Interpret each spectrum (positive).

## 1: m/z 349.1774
(180.990,100)(C4H6O6P+) (152.995,53)(C3H6O5P+) (162.979,37)(C4H4O5P+) (98.984,6)(H4O4P+) (134.984,6)(C3H4O4P+) (57.070,5)(C4H9+) (199.000,5)
Assignment: Ion formula C16H30O6P+; adduct and structure open. This ion alone may not settle the call. (p = 0.90). It comes off at 356 s.

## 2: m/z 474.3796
(226.217,100)(C14H28NO+) (170.154,79)(C10H20NO+) (199.169,15)(C12H23O2+) (143.107,15)(C8H15O2+) (198.186,7)(C12H24NO+) (320.244,3)
Assignment: Precursor ion composition C26H52NO6+; no structure assigned. It comes off at 374 s.

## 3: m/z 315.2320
(315.232,100)(precursor) (193.122,46)(C12H17O2+) (135.117,24)(C10H15+) (259.170,21)(C17H23O2+) (93.070,19)(C7H9+) (81.070,14)(C6H9+) (235.169,10)(C15H23O2+) (233.154,9)(C15H21O2+) (107.086,8)(C8H11+) (221.154,8)(C14H21O2+) (109.101,8)(C8H13+) (123.044,8)(C7H7O2+) (181.122,8)(C11H17O2+) (207.138,6)(C13H19O2+) (123.117,5)(C9H15+) (231.138,5)(C15H19O2+) (69.070,5)(C5H9+) (247.170,3)(C16H23O2+)
Assignment: Ion C21H31O2+, likely [M+H]+ of C21H30O2; structure open. (p = 0.94). It comes off at 350 s.
Possible structures for C21H30O2 [M+H]+ (probability): delta9-Tetrahydrocannabinol, CCCCCc1cc(O)c2c(c1)OC(C)(C)C1CCC(C)=CC21: 0.21; Cannabidiol, C=C(C)C1CCC(C)=CC1c1c(O)cc(CCCCC)cc1O: 0.19; Isotetrahydrocannabinol, C=C(C)C1CCC2(C)CC1c1c(O)cc(CCCCC)cc1O2: 0.04; C=C(C)C1CCC=C(C)C1c1c(O)cc(CCCCC)cc1O: 0.04; CC=CC1CCC(C)=CC1c1c(O)cc(CCCCC)cc1O: 0.04; something else: 0.48

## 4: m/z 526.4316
(227.201,100)(C14H27O2+) (89.060,88) (133.086,58) (71.086,41)(C5H11+) (57.070,41)(C4H9+) (85.101,29)(C6H13+) (59.050,19)(C3H7O+) (177.112,19) (327.202,13)(C14H31O8+) (509.405,10)(C27H57O8+) (69.070,6)(C5H9+) (88.076,6) (87.044,6)(C4H7O2+) (117.091,5)(C6H13O2+) (99.117,5)(C7H15+) (173.154,5)(C10H21O2+) (111.117,4)(C8H15+) (341.305,4)
Assignment: Ion C27H60NO8+, likely [M+NH4]+ of C27H56O8; structure open. (p = 0.92). It comes off at 349 s.
Possible structures for C27H56O8 [M+NH4]+ (probability): CCCCCCCCCCCCCOCCOCCOCCOCCOCCOCCOCCO: 0.45; CC(C)CCCCCCCCCCOCCOCCOCCOCCOCCOCCOCCO: 0.08; CCCCCCCCCCCOCCOCCOCCOCCOCCOCCOCCOCC (in silico): 0.04; CCCCCCCCCCCCOCC(C)OCCOCCOCCOCCOCCOCCO: 0.03; something else: 0.40

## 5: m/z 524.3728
(184.074,100)(C5H15NO4P+) (104.107,84)(C5H14NO+) (227.201,47)(C14H27O2+) (86.097,17)(C5H12N+) (524.372,13)(precursor) (125.000,6)(C2H6O4P+) (506.361,6)(C26H53NO6P+) (60.081,5)(C3H10N+) (87.044,4)(C4H7O2+) (339.290,4) (255.232,4)
Assignment: [M+H]+ of LPC 18:0, C26H54NO7P (rule-based lipid annotation). It comes off at 360 s.

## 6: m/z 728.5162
(171.138,100)(C10H19O2+) (143.107,11)(C8H15O2+) (199.169,11)(C12H23O2+) (57.070,4)
Assignment: Ion C36H74NO13+, likely [M+NH4]+ of C36H70O13; structure open. (p = 0.96). It comes off at 374 s.
Possible structures for C36H70O13 [M+NH4]+ (probability): CCCCCCCC(=O)OCCOCCOCCOCCOCCOCCOCCOCCOCCOCCOC(=O)CCCCCCC: 0.45; CCCCCCCC(=O)OCCOCCOCCOCCOCCOCCOCCOCCOCCOCCOC(=O)C(CC)CCCC: 0.15; CCCCC(CC)C(=O)OCCOCCOCCOCCOCCOCCOCCOCCOCCOCCOC(=O)C(CC)CCCC: 0.04; something else: 0.36

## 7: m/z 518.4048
(170.154,100)(C10H20NO+) (226.217,91)(C14H28NO+) (199.169,17)(C12H23O2+) (143.107,15)(C8H15O2+) (198.186,12)(C12H24NO+)
Assignment: Best ion formula, uncertain: C28H56NO7+. (p = 0.71). It comes off at 372 s.

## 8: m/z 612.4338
(143.107,100)(C8H15O2+) (171.138,99)(C10H19O2+) (226.217,35)(C14H28NO+) (241.217,9)(C15H29O2+) (149.060,7)(C9H9O2+) (242.220,6) (57.070,4)(C4H9+) (418.296,4) (71.086,3) (89.060,3)
Assignment: Ion formula C30H62NO11+; adduct and structure open. Likely class: Fatty Acyls. (p = 0.99). It comes off at 351 s.

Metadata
Source: Homo sapiens
Mass spectrometer: Q Exactive
Method: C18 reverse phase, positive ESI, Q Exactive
Treatment: bacteriophage therapy with antibiotics
Time: day 18
Clinical group: Staphylococcus aureus device infection
Material: saliva swab
Extract: methanol-water (4:1)
Dataset: Bacteriophage
